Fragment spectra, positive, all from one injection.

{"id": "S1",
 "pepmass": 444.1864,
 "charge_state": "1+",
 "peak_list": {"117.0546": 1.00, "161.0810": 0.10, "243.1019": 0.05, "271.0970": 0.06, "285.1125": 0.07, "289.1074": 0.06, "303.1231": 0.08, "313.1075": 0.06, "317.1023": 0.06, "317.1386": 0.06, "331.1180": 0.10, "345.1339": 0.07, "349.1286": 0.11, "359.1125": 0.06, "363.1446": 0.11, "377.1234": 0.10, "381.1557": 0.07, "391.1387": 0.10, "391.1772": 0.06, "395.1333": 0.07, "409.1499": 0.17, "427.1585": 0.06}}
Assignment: Assigned ions: 409.1499 C20H25O9+, 349.1286 C18H21O7+, 117.0546 C5H9O3+. Likely formula C20H26O10 ([M+NH4]+, ion C20H30NO10+). It comes off at 5.4 min.

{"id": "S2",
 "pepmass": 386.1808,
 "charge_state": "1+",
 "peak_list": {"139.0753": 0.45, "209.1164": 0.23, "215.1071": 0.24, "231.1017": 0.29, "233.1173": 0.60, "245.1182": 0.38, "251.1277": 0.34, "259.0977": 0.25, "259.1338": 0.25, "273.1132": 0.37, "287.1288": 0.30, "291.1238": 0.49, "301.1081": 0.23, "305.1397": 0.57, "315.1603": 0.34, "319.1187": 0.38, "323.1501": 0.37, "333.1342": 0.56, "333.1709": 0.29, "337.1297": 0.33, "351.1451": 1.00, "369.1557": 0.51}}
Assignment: Fragment formulas: 369.1557 C18H25O8+, 351.1451 C18H23O7+, 333.1342 C18H21O6+, 233.1173 C14H17O3+. Likely formula C18H24O8 ([M+NH4]+, ion C18H28NO8+). It comes off at 5.5 min.

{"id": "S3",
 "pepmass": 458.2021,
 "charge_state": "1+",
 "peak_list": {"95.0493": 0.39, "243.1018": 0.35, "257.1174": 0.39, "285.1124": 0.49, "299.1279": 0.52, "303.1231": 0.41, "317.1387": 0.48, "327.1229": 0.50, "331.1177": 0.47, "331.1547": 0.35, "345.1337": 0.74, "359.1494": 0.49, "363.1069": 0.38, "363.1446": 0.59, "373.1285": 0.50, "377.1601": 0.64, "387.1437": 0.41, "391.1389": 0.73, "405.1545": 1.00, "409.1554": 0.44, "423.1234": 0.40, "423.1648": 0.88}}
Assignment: Assigned ions: 423.1648 C21H27O9+, 405.1545 C21H25O8+, 391.1389 C20H23O8+, 345.1337 C19H21O6+. Likely formula C21H28O10 ([M+NH4]+, ion C21H32NO10+). It comes off at 5.4 min.

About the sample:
Mass spectrometer: Q Exactive
Study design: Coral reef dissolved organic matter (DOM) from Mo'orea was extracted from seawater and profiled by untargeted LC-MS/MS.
Method: Q Exactive LC-MS/MS, PPL extract
Run type: standard
Title: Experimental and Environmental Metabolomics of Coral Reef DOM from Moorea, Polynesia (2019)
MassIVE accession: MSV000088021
